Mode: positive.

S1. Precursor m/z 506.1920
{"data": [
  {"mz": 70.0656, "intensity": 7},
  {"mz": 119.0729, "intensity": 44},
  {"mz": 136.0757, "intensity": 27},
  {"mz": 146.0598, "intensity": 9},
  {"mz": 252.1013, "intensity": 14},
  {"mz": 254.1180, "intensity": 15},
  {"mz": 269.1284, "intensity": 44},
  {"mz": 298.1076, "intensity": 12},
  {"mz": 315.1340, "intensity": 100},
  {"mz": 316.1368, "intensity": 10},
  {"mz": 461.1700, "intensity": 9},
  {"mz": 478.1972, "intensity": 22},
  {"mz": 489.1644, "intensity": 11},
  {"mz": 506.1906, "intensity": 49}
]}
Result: C27H28N3O7+; most likely C27H27N3O7 as [M+H]+. No structure assigned. Class: Carboxylic acids and derivatives. Estimated probability 0.97. It comes off at 354 s. Collision energy 30.
Structure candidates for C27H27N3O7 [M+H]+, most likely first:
NC1Cc2ccc(O)c(c2)Oc2ccc(cc2)CC(C(=O)O)NC(=O)C(Cc2ccc(O)cc2)NC1=O (in silico) 0.14
NC1Cc2ccc(cc2)Oc2cc(ccc2O)CC(C(=O)O)N=C(O)C(Cc2ccc(O)cc2)N=C1O (in silico) 0.03
something else 0.83
Peak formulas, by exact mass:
70.0656 C4H8N+
119.0729 C8H9N+•
136.0757 C8H10NO+
146.0598 C9H8NO+
252.1013 C16H14NO2+
254.1180 C16H16NO2+
269.1284 C16H17N2O2+
298.1076 C17H16NO4+
315.1340 C17H19N2O4+
461.1700 C26H25N2O6+ (loss of CH3NO)
478.1972 C26H28N3O6+ (loss of CO)
489.1644 C27H25N2O7+ (loss of NH3)
506.1906 C27H28N3O7+ precursor

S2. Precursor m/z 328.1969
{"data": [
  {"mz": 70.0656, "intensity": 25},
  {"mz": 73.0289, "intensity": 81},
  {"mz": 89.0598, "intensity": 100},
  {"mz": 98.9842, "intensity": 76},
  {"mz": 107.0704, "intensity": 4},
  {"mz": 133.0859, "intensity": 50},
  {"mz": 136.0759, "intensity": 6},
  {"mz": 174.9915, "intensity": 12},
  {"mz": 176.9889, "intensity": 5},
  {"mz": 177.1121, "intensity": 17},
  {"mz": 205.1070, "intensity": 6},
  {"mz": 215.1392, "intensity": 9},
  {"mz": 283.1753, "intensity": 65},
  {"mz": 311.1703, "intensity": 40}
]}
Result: The ion is C13H30NO8+. Estimated probability 0.97. It comes off at 356 s. Collision energy 30.
Peak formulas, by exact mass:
73.0289 C3H5O2+
89.0598 C4H9O2+
177.1121 C8H17O4+
283.1753 C12H27O7+ (loss of CH3NO)
311.1703 C13H27O8+ (loss of NH3)

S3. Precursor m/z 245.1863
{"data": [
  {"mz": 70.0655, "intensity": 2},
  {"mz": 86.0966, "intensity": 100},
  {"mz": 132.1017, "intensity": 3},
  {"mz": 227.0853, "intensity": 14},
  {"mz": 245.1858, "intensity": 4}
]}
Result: The ion is C12H25N2O3+. Class: Carboxylic acids and derivatives. May be an in-source fragment. Estimated probability 1.00. It comes off at 356 s. Collision energy 30.
Peak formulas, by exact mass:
86.0966 C5H12N+
245.1858 C12H25N2O3+ precursor

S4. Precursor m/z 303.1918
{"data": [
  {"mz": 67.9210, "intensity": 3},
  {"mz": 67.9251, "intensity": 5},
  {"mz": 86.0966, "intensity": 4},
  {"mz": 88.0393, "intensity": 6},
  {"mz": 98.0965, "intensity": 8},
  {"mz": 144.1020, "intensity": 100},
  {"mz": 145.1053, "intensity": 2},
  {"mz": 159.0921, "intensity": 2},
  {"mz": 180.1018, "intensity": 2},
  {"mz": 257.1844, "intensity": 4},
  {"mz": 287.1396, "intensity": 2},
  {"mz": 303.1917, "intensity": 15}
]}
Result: C14H27N2O5+; most likely C14H26N2O5 as [M+H]+. No structure assigned. Class: Carboxylic acids and derivatives. Estimated probability 0.97. It comes off at 357 s. Collision energy 30.
Peak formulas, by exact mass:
86.0966 C5H12N+
88.0393 C3H6NO2+
98.0965 C6H12N+
144.1020 C7H14NO2+
303.1917 C14H27N2O5+ precursor

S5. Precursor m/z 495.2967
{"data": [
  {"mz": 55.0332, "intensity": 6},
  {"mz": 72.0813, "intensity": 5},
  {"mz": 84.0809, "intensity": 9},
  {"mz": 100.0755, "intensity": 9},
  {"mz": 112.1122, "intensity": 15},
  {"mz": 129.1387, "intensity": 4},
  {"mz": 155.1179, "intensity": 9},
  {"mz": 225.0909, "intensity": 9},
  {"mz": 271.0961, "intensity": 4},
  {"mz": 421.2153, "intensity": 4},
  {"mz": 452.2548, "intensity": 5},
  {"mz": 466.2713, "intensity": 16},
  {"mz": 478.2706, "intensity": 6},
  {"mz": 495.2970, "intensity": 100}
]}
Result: C28H39N4O4+; most likely C28H38N4O4 as [M+H]+. No structure assigned. Estimated probability 0.93. It comes off at 357 s. Collision energy 30.
Structure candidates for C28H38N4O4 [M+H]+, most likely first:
O=C1CC2NCCCNCCCCN(CCCN1)C(=O)CCc1ccc(O)c(c1)Oc1ccc2cc1 (in silico) 0.17
O=C1CC2NCCCNCCCCN(CCCN1)C(=O)C(Cc1ccc(O)cc1)c1cc2ccc1O (in silico) 0.03
something else 0.80
Peak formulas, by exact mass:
72.0813 C4H10N+
84.0809 C5H10N+
100.0755 C5H10NO+
112.1122 C7H14N+
129.1387 C7H17N2+
155.1179 C8H15N2O+
225.0909 C15H13O2+
271.0961 C16H15O4+
452.2548 C26H34N3O4+ (loss of C2H5N)
466.2713 C27H36N3O4+ (loss of CH3N)
478.2706 C28H36N3O4+ (loss of NH3)
495.2970 C28H39N4O4+ precursor

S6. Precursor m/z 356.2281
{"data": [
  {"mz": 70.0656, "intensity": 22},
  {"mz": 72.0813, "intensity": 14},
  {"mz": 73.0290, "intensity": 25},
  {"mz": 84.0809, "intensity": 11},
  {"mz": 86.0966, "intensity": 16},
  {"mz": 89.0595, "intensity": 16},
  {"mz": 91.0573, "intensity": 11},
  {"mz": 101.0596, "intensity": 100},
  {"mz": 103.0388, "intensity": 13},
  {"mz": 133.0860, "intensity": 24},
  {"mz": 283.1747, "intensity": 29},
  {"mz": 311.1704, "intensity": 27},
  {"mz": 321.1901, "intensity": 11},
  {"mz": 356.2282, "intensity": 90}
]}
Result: The ion is C15H34NO8+. Estimated probability 0.98. It comes off at 358 s. Collision energy 30.
Peak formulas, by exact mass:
73.0290 C3H5O2+
89.0595 C4H9O2+
101.0596 C5H9O2+
103.0388 C4H7O3+
283.1747 C12H27O7+ (loss of C3H7NO)
311.1704 C13H27O8+ (loss of C2H7N)
321.1901 C15H29O7+ (loss of H2O + NH3)
356.2282 C15H34NO8+ precursor

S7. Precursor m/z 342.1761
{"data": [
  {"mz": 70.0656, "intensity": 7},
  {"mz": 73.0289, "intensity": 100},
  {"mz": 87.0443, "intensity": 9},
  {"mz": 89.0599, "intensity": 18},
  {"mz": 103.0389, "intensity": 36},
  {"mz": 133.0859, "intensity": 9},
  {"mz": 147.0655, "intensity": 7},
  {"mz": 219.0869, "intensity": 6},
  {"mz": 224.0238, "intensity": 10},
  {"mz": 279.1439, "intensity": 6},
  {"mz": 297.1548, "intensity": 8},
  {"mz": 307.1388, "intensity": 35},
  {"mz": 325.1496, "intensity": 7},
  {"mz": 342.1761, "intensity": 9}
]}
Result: The ion is C13H28NO9+. Estimated probability 0.98. It comes off at 359 s. Collision energy 30.
Peak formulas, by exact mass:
73.0289 C3H5O2+
87.0443 C4H7O2+
89.0599 C4H9O2+
103.0389 C4H7O3+
147.0655 C6H11O4+
279.1439 C12H23O7+ (loss of CH5NO2)
297.1548 C12H25O8+ (loss of CH3NO)
307.1388 C13H23O8+ (loss of H2O + NH3)
325.1496 C13H25O9+ (loss of NH3)
342.1761 C13H28NO9+ precursor

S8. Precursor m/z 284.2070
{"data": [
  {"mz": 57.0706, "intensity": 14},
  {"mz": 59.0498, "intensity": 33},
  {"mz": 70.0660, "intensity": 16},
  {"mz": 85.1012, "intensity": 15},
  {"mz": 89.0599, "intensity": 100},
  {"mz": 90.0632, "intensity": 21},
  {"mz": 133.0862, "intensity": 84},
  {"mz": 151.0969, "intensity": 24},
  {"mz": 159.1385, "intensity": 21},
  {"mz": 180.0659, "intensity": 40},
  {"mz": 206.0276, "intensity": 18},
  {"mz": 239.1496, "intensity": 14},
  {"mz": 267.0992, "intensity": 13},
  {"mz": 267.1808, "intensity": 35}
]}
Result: The ion is C12H30NO6+. Another ion of the same compound would help confirm this. Estimated probability 0.98. It comes off at 359 s. Collision energy 30.
Peak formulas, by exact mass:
57.0706 C4H9+
59.0498 C3H7O+
85.1012 C6H13+
89.0599 C4H9O2+
151.0969 C6H15O4+
159.1385 C9H19O2+
239.1496 C10H23O6+ (loss of C2H7N)
267.1808 C12H27O6+ (loss of NH3)

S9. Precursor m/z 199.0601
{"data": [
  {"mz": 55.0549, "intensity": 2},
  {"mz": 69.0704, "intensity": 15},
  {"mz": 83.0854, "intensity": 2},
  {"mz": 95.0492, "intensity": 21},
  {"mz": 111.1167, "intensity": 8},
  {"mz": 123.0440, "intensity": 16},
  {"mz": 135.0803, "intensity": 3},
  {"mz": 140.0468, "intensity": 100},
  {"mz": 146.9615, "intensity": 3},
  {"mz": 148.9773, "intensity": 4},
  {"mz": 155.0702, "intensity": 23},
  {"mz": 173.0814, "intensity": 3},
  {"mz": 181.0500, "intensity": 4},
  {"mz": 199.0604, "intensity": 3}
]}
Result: Formula C9H10O5, ion [M+H]+. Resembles Syringic acid (COc1cc(C(=O)O)cc(OC)c1O) but not peak for peak; possibly an isomer. It comes off at 359 s. Collision energy 30.
Peak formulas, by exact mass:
95.0492 C6H7O+
123.0440 C7H7O2+ (loss of C2H4O3)
140.0468 C7H8O3+•
155.0702 C8H11O3+ (loss of CO2)
181.0500 C9H9O4+ (loss of H2O)
199.0604 C9H11O5+ precursor

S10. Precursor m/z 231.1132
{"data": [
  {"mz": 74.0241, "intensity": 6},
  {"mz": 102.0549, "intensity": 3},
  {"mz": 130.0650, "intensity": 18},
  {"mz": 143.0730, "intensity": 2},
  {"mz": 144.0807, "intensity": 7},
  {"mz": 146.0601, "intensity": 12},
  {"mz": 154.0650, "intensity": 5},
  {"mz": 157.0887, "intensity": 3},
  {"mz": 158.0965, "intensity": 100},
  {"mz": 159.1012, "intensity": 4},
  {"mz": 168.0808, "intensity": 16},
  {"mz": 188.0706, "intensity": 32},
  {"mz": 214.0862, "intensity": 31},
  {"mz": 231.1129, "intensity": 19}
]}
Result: C13H14N2O2, seen as [M+H]+. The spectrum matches Tetrahydroharman-3-carboxylic acid, CC1NC(C(=O)O)Cc2c1[nH]c1ccccc21 (MSI level 2). It comes off at 362 s. Collision energy 30.
Peak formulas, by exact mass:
74.0241 C2H4NO2+
102.0549 C4H8NO2+
130.0650 C9H8N+ indolylmethyl (quinolinium)
144.0807 C10H10N+ (loss of C3H5NO2)
146.0601 C9H8NO+ (loss of C4H7NO)
154.0650 C11H8N+ (loss of C2H7NO2)
158.0965 C11H12N+ (loss of C2H3NO2)
168.0808 C12H10N+ (loss of CH5NO2)
188.0706 C11H10NO2+ (loss of C2H5N)
214.0862 C13H12NO2+ (loss of NH3)
231.1129 C13H15N2O2+ precursor

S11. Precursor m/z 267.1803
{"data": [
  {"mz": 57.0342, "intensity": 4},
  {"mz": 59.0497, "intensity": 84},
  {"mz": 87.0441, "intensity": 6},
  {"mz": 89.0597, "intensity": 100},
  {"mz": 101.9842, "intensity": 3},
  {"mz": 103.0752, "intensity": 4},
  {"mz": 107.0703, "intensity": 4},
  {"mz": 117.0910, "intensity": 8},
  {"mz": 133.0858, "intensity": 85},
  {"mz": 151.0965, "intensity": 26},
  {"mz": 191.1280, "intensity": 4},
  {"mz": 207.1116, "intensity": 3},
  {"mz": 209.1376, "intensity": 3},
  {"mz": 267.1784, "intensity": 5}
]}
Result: C12H27O6+; most likely C12H26O6 as [M+H]+. No structure assigned. Class: Organooxygen compounds. Estimated probability 0.97. It comes off at 364 s. Collision energy 30.
Structure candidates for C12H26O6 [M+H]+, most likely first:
CC(O)COCCOCCOCCOCC(C)O 0.08
CC(CO)OCCOCCOCCOC(C)CO 0.05
OCCCOCCOCCOCCOCCCO 0.05
CC(CO)OCC(C)OCCOCCOCCO (in silico) 0.04
CC(O)COC(C)COCCOCCOCCO (in silico) 0.03
something else 0.75
Peak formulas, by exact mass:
59.0497 C3H7O+
87.0441 C4H7O2+
89.0597 C4H9O2+
107.0703 C4H11O3+
117.0910 C6H13O2+
151.0965 C6H15O4+
191.1280 C9H19O4+ (loss of C3H8O2)
267.1784 C12H27O6+ precursor

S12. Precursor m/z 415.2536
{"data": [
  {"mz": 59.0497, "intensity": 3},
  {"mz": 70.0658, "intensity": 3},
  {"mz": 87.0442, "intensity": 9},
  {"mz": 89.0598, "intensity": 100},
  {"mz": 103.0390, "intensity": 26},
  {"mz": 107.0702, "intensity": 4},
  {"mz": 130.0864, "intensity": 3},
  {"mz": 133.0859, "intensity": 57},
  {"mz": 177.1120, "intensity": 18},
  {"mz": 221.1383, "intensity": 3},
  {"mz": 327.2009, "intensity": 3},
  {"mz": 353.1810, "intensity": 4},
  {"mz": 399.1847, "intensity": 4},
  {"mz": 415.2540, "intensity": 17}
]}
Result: Formula C18H38O10, ion [M+H]+. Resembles Nonaethylene glycol (OCCOCCOCCOCCOCCOCCOCCOCCOCCO) but not peak for peak; possibly an isomer. Compound class: Organic oxygen compounds / Organooxygen compounds. It comes off at 365 s. Collision energy 30.
Peak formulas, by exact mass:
87.0442 C4H7O2+
89.0598 C4H9O2+
107.0702 C4H11O3+
177.1120 C8H17O4+
221.1383 C10H21O5+
327.2009 C14H31O8+ (loss of C4H8O2)
415.2540 C18H39O10+ precursor

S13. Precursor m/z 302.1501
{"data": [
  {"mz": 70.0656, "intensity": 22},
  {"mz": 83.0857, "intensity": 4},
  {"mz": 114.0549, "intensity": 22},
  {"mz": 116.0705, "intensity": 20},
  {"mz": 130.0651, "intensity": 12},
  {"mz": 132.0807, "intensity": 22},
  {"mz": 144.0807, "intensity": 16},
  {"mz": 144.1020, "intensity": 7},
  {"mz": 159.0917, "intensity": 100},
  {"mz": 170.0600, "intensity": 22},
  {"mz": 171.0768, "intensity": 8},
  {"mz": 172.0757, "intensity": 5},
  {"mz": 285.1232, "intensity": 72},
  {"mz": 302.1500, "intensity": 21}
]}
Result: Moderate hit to trp-pro, NC(Cc1c[nH]c2ccccc12)C(=O)N1CCCC1C(=O)O; C16H19N3O3 as [M+H]+. The formula is firmer than the structure. It comes off at 366 s. Collision energy 30.
Peak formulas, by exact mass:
132.0807 C9H10N+
144.0807 C10H10N+
159.0917 C10H11N2+
170.0600 C11H8NO+
285.1232 C16H17N2O3+ (loss of NH3)
302.1500 C16H20N3O3+ precursor

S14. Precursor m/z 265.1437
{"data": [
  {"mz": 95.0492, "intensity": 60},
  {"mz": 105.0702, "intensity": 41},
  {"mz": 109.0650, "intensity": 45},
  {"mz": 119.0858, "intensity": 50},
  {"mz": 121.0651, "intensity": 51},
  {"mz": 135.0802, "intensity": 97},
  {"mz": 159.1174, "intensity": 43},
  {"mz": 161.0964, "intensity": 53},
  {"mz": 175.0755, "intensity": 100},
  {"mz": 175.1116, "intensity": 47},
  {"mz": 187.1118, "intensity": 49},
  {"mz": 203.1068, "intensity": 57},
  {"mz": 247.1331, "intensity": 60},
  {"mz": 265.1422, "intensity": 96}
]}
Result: The ion is C15H21O4+. Estimated probability 1.00. It comes off at 366 s. Collision energy 30.
Peak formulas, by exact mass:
95.0492 C6H7O+
105.0702 C8H9+
109.0650 C7H9O+
119.0858 C9H11+
121.0651 C8H9O+
135.0802 C9H11O+
159.1174 C12H15+
161.0964 C11H13O+
175.0755 C11H11O2+ (loss of C4H10O2)
175.1116 C12H15O+ (loss of C3H6O3)
187.1118 C13H15O+ (loss of C2H6O3)
203.1068 C13H15O2+ (loss of C2H6O2)
247.1331 C15H19O3+ (loss of H2O)
265.1422 C15H21O4+ precursor

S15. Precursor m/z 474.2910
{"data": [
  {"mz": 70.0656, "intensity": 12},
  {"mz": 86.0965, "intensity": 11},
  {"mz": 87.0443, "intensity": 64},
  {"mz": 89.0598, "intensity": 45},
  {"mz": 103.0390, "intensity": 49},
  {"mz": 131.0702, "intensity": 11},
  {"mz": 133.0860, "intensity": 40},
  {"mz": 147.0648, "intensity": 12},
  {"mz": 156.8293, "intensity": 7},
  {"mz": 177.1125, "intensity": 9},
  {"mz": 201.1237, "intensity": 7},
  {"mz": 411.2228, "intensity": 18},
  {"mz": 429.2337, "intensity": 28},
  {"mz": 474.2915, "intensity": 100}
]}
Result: C20H44NO11+; most likely C20H40O11 as [M+NH4]+. No structure assigned. Estimated probability 0.94. It comes off at 367 s. Collision energy 30.
Structure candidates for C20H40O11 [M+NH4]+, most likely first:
CCOC(=O)COCCOCCOCCOCCOCCOCCOCCOCCO (in silico) 0.11
COC(=O)CCOCCOCCOCCOCCOCCOCCOCCOCCO 0.04
something else 0.85
Peak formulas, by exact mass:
87.0443 C4H7O2+
89.0598 C4H9O2+
103.0390 C4H7O3+
131.0702 C6H11O3+
147.0648 C6H11O4+
177.1125 C8H17O4+
411.2228 C18H35O10+ (loss of C2H9NO)
429.2337 C18H37O11+ (loss of C2H7N)
474.2915 C20H44NO11+ precursor

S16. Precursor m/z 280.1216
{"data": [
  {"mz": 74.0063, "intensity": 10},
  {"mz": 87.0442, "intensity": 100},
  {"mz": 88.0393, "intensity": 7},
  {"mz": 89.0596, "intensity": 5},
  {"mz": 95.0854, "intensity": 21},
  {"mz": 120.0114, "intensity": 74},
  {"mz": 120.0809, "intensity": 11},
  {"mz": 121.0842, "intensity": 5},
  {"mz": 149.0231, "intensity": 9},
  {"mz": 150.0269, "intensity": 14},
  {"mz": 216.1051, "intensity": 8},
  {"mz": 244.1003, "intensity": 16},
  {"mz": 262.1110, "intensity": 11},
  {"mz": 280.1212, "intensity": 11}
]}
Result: C11H22NO5S+; most likely C11H21NO5S as [M+H]+. No structure assigned. Class: Carboxylic acids and derivatives. Estimated probability 0.95. It comes off at 367 s. Collision energy 30.
Peak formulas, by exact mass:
74.0063 C2H4NS+
87.0442 C4H7O2+
88.0393 C3H6NO2+
89.0596 C4H9O2+
95.0854 C7H11+
120.0114 C3H6NO2S+
120.0809 C8H10N+
149.0231 C8H5O3+
216.1051 C10H18NO2S+ (loss of CH2O2 + H2O)
244.1003 C11H18NO3S+ (loss of 2 H2O)
262.1110 C11H20NO4S+ (loss of H2O)
280.1212 C11H22NO5S+ precursor

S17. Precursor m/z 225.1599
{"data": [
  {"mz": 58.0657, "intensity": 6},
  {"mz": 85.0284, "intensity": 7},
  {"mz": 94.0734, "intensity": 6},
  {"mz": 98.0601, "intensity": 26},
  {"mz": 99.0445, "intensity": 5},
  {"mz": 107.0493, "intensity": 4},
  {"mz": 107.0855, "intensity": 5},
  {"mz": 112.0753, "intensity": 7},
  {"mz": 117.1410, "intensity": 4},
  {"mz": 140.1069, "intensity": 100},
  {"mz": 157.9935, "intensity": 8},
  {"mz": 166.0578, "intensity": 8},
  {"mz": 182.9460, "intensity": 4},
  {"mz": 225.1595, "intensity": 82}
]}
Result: The ion is C12H21N2O2+. Estimated probability 0.99. It comes off at 369 s. Collision energy 30.
Peak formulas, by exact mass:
58.0657 C3H8N+
85.0284 C4H5O2+
98.0601 C5H8NO+
99.0445 C5H7O2+
107.0493 C7H7O+
107.0855 C8H11+
112.0753 C6H10NO+
140.1069 C8H14NO+ (loss of C4H7NO)
225.1595 C12H21N2O2+ precursor

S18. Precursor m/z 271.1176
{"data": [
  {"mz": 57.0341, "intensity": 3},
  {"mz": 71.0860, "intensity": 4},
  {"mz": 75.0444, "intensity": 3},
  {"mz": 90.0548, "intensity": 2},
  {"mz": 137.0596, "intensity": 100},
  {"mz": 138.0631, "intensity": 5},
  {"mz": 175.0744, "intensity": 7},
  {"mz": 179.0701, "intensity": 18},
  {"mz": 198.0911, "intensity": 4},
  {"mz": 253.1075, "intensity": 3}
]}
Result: C13H19O6+; most likely C13H18O6 as [M+H]+. No structure assigned. Estimated probability 0.99. It comes off at 369 s. Collision energy 30.
Structure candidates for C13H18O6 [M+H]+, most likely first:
COc1cc(CCC(=O)OCC(O)CO)ccc1O (in silico) 0.10
COc1ccc(CCC(=O)OCC(O)CO)cc1O (in silico) 0.03
COc1cc(CCC(=O)OC(CO)CO)ccc1O (in silico) 0.03
something else 0.84
Peak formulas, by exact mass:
71.0860 C5H11+
137.0596 C8H9O2+
179.0701 C10H11O3+ (loss of C3H8O3)

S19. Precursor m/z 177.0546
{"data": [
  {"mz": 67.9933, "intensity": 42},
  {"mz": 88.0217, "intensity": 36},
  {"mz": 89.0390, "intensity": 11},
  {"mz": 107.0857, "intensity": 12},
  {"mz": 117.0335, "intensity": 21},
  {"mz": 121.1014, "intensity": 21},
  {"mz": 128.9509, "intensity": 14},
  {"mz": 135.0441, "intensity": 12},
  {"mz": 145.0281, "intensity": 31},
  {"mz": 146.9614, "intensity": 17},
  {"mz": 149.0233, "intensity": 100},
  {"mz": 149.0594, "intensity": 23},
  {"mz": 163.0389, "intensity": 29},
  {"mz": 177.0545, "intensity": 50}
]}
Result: The ion is C10H9O3+. May be an in-source fragment. Estimated probability 0.92. It comes off at 370 s. Collision energy 30.
Peak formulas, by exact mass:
89.0390 C7H5+ (loss of C3H4O3)
117.0335 C8H5O+ (loss of C2H4O2)
135.0441 C8H7O2+ (loss of C2H2O)
145.0281 C9H5O2+ (loss of CH4O)
149.0233 C8H5O3+ (loss of C2H4)
149.0594 C9H9O2+ (loss of CO)
163.0389 C9H7O3+ (loss of CH2)
177.0545 C10H9O3+ precursor

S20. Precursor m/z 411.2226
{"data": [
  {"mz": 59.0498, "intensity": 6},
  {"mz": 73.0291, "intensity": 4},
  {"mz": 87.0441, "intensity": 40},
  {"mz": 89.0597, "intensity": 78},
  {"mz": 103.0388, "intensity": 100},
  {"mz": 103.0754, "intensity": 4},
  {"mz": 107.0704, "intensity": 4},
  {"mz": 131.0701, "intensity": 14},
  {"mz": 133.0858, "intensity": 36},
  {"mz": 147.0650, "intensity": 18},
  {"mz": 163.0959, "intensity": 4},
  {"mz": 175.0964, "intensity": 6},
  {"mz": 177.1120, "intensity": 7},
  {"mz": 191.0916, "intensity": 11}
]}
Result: The ion is C18H35O10+. Estimated probability 0.99. It comes off at 371 s. Collision energy 30.
Peak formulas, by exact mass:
59.0498 C3H7O+
87.0441 C4H7O2+
89.0597 C4H9O2+
103.0388 C4H7O3+
103.0754 C5H11O2+
107.0704 C4H11O3+
131.0701 C6H11O3+
147.0650 C6H11O4+
175.0964 C8H15O4+
177.1120 C8H17O4+
191.0916 C8H15O5+

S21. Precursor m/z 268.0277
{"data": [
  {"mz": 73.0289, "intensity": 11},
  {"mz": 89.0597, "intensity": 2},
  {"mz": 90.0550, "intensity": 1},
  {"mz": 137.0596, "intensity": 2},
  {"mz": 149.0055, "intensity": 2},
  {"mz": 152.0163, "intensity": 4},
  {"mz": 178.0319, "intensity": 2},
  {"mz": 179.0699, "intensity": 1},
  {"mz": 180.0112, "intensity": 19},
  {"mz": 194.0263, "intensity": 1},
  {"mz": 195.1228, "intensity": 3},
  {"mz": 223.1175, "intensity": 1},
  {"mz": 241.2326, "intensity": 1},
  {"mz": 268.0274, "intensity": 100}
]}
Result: Precursor ion composition C11H10NO5S+; no structure assigned. It comes off at 374 s. Collision energy 30.
Peak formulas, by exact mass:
73.0289 C3H5O2+
137.0596 C8H9O2+
149.0055 C8H5OS+
152.0163 C7H6NOS+
178.0319 C9H8NOS+ (loss of C2H2O4)
180.0112 C8H6NO2S+ (loss of C3H4O3)
268.0274 C11H10NO5S+ precursor

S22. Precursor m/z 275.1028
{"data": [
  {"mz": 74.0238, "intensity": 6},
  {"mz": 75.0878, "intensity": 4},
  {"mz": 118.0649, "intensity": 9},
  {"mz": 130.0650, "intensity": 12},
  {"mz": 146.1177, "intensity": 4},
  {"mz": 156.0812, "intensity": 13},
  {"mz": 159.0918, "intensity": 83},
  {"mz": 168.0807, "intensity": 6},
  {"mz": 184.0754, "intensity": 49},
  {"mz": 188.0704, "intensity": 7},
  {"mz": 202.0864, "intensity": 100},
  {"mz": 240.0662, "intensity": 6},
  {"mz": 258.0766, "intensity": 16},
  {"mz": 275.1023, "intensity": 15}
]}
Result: Formula C14H14N2O4 ([M+H]+), rings plus double bonds: 9. No structure assigned. It comes off at 374 s. Collision energy 30.
Peak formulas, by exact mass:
74.0238 C2H4NO2+
118.0649 C8H8N+
130.0650 C9H8N+
156.0812 C11H10N+
159.0918 C10H11N2+
168.0807 C12H10N+
184.0754 C12H10NO+ (loss of C2H5NO3)
188.0704 C11H10NO2+ (loss of C3H5NO2)
202.0864 C12H12NO2+ (loss of C2H3NO2)
240.0662 C14H10NO3+ (loss of H2O + NH3)
258.0766 C14H12NO4+ (loss of NH3)
275.1023 C14H15N2O4+ precursor

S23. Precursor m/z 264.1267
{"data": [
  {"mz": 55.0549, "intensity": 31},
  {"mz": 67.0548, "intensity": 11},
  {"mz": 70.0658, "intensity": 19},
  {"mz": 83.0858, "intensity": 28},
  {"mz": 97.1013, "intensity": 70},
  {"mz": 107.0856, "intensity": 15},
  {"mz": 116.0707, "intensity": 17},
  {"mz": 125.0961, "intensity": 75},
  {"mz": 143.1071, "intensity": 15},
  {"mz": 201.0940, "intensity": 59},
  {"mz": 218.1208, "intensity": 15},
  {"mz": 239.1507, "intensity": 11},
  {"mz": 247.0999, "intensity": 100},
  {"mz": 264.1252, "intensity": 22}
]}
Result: C11H22NO4S+; most likely C11H21NO4S as [M+H]+. No structure assigned. Class: Carboxylic acids and derivatives. Estimated probability 0.98. It comes off at 374 s. Collision energy 30.
Structure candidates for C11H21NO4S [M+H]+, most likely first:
8-(2-amino-2-carboxyethyl)sulfanyloctanoic acid, NC(CSCCCCCCCC(=O)O)C(=O)O 0.28
CCCCCC(CC(=O)O)SCC(N)C(=O)O (in silico) 0.05
something else 0.67
Peak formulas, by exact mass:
55.0549 C4H7+
67.0548 C5H7+
70.0658 C4H8N+
83.0858 C6H11+
97.1013 C7H13+
107.0856 C8H11+
116.0707 C5H10NO2+
125.0961 C8H13O+
143.1071 C8H15O2+
201.0940 C10H17O2S+ (loss of CH5NO2)
218.1208 C10H20NO2S+ (loss of CH2O2)
247.0999 C11H19O4S+ (loss of NH3)
264.1252 C11H22NO4S+ precursor

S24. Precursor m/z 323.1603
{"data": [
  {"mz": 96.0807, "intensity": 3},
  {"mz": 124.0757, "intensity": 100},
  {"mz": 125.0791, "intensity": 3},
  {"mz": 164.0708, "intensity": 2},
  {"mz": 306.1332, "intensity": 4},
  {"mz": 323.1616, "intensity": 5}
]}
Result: The ion is C16H23N2O5+. Estimated probability 0.98. It comes off at 378 s. Collision energy 30.
Peak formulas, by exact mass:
124.0757 C7H10NO+
323.1616 C16H23N2O5+ precursor

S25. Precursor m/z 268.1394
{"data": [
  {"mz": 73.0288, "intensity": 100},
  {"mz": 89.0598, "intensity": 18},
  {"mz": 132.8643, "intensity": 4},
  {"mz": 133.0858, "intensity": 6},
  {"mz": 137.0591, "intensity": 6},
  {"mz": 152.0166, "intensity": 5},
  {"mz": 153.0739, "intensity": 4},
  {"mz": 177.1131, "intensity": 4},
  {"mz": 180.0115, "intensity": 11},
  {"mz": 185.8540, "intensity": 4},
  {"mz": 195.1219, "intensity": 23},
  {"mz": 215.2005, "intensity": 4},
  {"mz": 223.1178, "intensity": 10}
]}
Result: C10H22NO7+; most likely C10H18O7 as [M+NH4]+. No structure assigned. Class: Carboxylic acids and derivatives. Estimated probability 0.94. It comes off at 378 s. Collision energy 30.
Structure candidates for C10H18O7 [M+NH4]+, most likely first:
2-[2-[2-(2-formyloxyethoxy)ethoxy]ethoxy]ethyl formate, O=COCCOCCOCCOCCOC=O 0.44
O=CC(=O)OCCOCCOCCOCCO (in silico) 0.06
something else 0.50
Peak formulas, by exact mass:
73.0288 C3H5O2+
89.0598 C4H9O2+
137.0591 C8H9O2+
177.1131 C8H17O4+ (loss of C2H5NO3)
195.1219 C8H19O5+ (loss of C2H3NO2)
223.1178 C9H19O6+ (loss of CH3NO)

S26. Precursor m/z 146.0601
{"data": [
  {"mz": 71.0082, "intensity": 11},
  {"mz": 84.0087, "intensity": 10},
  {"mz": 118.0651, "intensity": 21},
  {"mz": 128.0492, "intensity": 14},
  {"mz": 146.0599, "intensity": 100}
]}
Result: The ion is C9H8NO+. Class: Quinolines and derivatives. Estimated probability 0.96. It comes off at 379 s. Collision energy 30.
Peak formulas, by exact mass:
118.0651 C8H8N+ (loss of CO)
128.0492 C9H6N+ (loss of H2O)
146.0599 C9H8NO+ precursor

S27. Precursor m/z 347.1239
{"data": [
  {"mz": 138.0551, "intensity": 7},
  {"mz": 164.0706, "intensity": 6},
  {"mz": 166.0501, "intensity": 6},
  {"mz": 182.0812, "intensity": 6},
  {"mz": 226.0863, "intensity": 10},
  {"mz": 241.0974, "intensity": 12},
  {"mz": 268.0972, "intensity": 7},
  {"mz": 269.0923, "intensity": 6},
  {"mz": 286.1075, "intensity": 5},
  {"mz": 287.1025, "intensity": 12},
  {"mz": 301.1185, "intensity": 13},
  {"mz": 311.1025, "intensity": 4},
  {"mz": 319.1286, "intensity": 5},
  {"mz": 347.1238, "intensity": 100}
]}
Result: C17H19N2O6+; most likely C17H18N2O6 as [M+H]+. No structure assigned. Estimated probability 0.81. It comes off at 380 s. Collision energy 30.
Peak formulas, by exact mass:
138.0551 C7H8NO2+
164.0706 C9H10NO2+
166.0501 C8H8NO3+
182.0812 C9H12NO3+
226.0863 C14H12NO2+
241.0974 C14H13N2O2+
268.0972 C16H14NO3+ (loss of CH5NO3)
269.0923 C15H13N2O3+ (loss of C2H6O3)
286.1075 C16H16NO4+ (loss of CH3NO2)
287.1025 C15H15N2O4+ (loss of C2H4O2)
301.1185 C16H17N2O4+ (loss of CH2O2)
311.1025 C17H15N2O4+ (loss of 2 H2O)
319.1286 C16H19N2O5+ (loss of CO)
347.1238 C17H19N2O6+ precursor

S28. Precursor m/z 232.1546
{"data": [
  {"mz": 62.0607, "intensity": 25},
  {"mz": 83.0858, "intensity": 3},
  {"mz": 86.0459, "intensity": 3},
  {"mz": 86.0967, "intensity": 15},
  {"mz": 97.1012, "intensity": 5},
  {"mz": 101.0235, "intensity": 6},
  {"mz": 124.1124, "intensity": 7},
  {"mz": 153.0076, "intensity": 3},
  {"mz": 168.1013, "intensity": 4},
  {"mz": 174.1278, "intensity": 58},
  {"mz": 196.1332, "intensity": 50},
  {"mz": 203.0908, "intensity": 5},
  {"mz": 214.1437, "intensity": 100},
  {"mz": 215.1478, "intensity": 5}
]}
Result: The ion is C11H22NO4+. Estimated probability 0.99. It comes off at 381 s. Collision energy 30.
Peak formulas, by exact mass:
62.0607 C2H8NO+
86.0967 C5H12N+
97.1012 C7H13+
101.0235 C4H5O3+
124.1124 C8H14N+
196.1332 C11H18NO2+ (loss of 2 H2O)
214.1437 C11H20NO3+ (loss of H2O)

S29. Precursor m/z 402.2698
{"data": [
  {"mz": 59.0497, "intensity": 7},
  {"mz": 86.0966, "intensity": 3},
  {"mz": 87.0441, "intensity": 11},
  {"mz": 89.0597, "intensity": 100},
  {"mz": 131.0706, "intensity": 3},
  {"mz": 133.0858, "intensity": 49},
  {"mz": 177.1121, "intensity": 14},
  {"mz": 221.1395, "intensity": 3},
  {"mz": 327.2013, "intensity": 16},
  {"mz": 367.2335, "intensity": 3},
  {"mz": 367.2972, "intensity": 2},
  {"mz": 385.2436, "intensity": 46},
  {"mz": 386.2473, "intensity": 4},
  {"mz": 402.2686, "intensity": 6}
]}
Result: C17H40NO9+; most likely C17H36O9 as [M+NH4]+. No structure assigned. Class: Organooxygen compounds. Estimated probability 0.95. It comes off at 383 s. Collision energy 30.
Structure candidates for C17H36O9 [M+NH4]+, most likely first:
COCCOCCOCCOCCOCCOCCOCCOCCO 0.23
OCCOCCOCCOCCCOCCOCCOCCOCCO (in silico) 0.06
OCCOCCOCCCOCCOCCOCCOCCOCCO (in silico) 0.03
something else 0.68
Peak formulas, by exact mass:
59.0497 C3H7O+
87.0441 C4H7O2+
89.0597 C4H9O2+
177.1121 C8H17O4+
327.2013 C14H31O8+ (loss of C3H9NO)
385.2436 C17H37O9+ (loss of NH3)
402.2686 C17H40NO9+ precursor

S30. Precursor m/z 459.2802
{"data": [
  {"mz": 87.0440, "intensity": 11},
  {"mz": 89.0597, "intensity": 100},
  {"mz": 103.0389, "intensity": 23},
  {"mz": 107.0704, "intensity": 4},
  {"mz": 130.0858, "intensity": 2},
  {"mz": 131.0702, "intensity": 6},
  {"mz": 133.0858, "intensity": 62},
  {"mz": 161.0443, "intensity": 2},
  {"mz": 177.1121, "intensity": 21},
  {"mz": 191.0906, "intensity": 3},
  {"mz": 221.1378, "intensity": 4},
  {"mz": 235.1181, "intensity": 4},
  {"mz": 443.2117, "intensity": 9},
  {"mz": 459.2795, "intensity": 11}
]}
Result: The ion is C20H43O11+. Class: Organooxygen compounds. Estimated probability 0.98. It comes off at 383 s. Collision energy 30.
Peak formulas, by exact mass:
87.0440 C4H7O2+
89.0597 C4H9O2+
103.0389 C4H7O3+
131.0702 C6H11O3+
177.1121 C8H17O4+
459.2795 C20H43O11+ precursor

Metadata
Acquired on: Thermo Scientific Q Exactive Plus
